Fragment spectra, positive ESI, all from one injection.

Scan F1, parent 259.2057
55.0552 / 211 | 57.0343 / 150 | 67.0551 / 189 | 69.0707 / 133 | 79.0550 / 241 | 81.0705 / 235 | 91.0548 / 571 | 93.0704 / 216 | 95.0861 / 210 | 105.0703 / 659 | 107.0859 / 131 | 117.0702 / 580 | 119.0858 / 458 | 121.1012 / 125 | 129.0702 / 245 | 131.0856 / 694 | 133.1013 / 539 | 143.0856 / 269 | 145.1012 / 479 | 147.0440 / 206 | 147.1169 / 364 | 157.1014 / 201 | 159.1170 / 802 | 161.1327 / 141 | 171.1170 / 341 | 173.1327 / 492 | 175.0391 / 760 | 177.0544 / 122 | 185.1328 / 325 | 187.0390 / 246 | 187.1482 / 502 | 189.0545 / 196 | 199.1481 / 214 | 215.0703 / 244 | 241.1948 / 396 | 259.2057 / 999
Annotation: The ion is C18H27O+. Likely class: Fatty Acyls. (p = 1.00). CE 27.5.

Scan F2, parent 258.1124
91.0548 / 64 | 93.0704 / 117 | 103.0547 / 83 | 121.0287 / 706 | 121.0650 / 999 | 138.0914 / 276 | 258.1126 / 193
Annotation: The ion is C15H16NO3+. (p = 1.00). CE 27.5.

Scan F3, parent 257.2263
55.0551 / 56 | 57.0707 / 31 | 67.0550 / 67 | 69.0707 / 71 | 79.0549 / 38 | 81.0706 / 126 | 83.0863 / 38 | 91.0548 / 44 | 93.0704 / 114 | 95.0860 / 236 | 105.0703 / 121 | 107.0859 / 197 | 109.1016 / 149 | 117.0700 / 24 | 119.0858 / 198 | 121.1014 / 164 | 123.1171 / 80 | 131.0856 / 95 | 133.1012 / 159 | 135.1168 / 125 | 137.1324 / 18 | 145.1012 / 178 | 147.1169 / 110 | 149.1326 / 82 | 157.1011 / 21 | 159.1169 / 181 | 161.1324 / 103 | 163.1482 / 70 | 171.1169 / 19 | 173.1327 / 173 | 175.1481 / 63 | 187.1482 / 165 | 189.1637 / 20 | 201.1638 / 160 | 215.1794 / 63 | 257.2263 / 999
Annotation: The ion is C19H29+. (p = 1.00). CE 27.5.

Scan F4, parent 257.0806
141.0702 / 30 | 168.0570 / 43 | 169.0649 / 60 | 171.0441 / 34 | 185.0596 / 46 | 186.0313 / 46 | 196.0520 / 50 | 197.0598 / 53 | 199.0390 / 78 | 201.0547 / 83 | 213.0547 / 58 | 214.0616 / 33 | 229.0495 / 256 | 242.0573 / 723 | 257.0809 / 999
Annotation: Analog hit: Rubiadin 1-methyl ether | COc1c(C)c(O)cc2c1C(=O)c1ccccc1C2=O | [M+H]+ | delta -12.0000 | -C. Formula C15H12O4, [M+H]+. The scaffold is a hypothesis. CE 27.5.

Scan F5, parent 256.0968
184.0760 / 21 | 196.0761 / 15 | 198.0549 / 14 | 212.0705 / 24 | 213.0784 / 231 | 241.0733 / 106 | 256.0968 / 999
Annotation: C15H14NO3+; most likely C15H13NO3 as [M+H]+. No structure assigned. (p = 0.98). CE 27.5.

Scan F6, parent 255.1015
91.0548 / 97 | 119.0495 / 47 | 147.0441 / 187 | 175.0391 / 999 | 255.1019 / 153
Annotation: C16H15O3+; most likely C16H14O3 as [M+H]+. No structure assigned. Likely class: Coumarins and derivatives. (p = 0.71). CE 27.5.

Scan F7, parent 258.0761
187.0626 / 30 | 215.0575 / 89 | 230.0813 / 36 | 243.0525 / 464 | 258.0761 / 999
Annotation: C14H12NO4+; most likely C14H11NO4 as [M+H]+. No structure assigned. (p = 0.91). CE 27.5.

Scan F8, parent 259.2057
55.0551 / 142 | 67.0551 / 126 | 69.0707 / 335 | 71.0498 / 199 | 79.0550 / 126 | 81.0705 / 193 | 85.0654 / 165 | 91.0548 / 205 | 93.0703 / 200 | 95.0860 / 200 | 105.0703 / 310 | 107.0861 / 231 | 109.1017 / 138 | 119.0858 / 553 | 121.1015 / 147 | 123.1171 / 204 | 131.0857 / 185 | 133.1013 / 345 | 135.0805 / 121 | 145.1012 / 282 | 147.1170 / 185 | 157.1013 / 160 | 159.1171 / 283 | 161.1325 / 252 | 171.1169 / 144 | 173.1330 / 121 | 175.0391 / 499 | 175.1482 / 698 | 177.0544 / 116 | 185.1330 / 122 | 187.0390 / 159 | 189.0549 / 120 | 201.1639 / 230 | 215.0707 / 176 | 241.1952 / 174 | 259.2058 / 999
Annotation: The ion is C18H27O+. Likely class: Prenol lipids. (p = 1.00). CE 27.5.

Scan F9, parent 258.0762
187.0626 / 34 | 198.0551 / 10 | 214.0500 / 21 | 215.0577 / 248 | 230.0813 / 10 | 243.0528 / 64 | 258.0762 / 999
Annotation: C14H12NO4+; most likely C14H11NO4 as [M+H]+. No structure assigned. (p = 0.84). CE 27.5.

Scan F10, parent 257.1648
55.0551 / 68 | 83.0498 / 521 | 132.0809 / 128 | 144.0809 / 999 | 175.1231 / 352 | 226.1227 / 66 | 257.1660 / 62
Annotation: C16H21N2O+; most likely C16H20N2O as [M+H]+. No structure assigned. Likely class: Indoles and derivatives. (p = 0.99). CE 27.5.
Structure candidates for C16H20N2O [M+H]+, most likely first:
  CC(C)=CC(=O)N(C)CCc1c[nH]c2ccccc12 (in silico) 0.16
  other 0.84

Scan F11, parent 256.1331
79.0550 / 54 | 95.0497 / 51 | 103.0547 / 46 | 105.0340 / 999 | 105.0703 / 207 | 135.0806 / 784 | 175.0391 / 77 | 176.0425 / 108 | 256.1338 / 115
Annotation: The ion is C16H18NO2+. Likely class: Benzene and substituted derivatives. (p = 1.00). CE 27.5.

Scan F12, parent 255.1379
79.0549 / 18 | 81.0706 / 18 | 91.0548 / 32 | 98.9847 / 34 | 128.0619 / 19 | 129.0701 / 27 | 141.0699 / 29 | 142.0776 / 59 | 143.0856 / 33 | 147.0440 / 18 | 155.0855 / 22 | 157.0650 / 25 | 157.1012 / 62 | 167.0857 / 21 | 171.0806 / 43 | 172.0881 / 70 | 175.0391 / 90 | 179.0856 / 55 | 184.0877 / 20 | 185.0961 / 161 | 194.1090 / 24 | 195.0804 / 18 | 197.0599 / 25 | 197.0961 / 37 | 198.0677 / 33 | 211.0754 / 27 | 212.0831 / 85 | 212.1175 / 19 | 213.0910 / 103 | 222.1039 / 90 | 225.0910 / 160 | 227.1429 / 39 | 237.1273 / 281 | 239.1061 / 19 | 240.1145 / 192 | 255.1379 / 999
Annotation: The ion is C17H19O2+. (p = 1.00). CE 27.5.

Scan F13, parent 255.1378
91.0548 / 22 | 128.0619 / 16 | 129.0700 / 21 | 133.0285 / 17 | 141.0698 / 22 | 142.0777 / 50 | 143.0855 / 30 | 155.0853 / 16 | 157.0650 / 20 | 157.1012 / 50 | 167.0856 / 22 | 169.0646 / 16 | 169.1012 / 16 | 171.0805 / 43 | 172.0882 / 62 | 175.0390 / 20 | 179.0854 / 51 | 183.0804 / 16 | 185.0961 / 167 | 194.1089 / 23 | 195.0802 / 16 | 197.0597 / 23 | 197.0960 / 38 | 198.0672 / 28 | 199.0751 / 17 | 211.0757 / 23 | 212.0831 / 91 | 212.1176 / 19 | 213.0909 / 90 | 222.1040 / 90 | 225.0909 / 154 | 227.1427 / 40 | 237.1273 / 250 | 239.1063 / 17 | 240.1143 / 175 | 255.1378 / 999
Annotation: The ion is C17H19O2+. (p = 1.00). CE 27.5.
Structure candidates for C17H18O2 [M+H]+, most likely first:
  2,8,8-trimethyl-6,7-dihydro-5H-phenanthrene-3,4-dione, CC1=Cc2ccc3c(c2C(=O)C1=O)CCCC3(C)C 0.08
  2,6,6-trimethyl-7,8-dihydro-5H-phenanthrene-3,4-dione, CC1=Cc2ccc3c(c2C(=O)C1=O)CC(C)(C)CC3 0.04
  other 0.88

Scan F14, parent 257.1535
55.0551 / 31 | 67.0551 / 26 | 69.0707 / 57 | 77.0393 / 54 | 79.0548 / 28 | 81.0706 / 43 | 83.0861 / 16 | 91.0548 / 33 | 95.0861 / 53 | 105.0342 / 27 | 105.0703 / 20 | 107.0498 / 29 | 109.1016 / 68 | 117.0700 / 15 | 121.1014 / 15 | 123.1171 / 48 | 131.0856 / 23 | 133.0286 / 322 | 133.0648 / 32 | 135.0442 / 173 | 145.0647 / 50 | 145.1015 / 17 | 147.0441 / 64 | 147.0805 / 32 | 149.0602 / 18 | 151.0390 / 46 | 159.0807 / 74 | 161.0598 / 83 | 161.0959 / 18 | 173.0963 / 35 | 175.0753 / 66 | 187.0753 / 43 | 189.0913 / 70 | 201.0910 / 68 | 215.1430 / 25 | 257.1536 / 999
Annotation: The ion is C17H21O2+. (p = 0.99). CE 27.5.

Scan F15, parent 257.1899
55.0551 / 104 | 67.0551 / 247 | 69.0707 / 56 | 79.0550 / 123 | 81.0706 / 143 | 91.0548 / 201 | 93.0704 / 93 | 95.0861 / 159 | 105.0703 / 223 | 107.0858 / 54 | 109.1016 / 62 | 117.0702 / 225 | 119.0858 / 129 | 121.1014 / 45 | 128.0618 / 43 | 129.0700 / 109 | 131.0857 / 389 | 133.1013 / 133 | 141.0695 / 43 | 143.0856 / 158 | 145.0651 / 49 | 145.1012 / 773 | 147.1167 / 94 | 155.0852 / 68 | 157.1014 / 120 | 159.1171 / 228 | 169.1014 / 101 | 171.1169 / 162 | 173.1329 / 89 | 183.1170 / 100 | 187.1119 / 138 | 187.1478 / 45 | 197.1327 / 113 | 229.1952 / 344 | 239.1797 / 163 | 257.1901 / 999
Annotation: The ion is C18H25O+. (p = 1.00). CE 27.5.

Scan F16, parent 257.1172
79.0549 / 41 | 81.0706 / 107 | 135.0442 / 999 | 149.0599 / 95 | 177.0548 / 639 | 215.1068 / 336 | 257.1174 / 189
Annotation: The ion is C16H17O3+. (p = 0.98). CE 27.5.

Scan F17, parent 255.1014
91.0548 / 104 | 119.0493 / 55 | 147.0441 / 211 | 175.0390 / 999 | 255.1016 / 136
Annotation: C16H15O3+; most likely C16H14O3 as [M+H]+. No structure assigned. Likely class: Coumarins and derivatives. (p = 0.71). CE 27.5.

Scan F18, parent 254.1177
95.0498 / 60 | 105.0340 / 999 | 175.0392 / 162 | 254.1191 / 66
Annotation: The ion is C16H16NO2+. (p = 0.99). CE 27.5.

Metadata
Study organism: Citrus trifoliata
MS platform: Q Exactive
Study: Reference metabolome of Citrus trifoliata, several tissues, redundant spectra removed
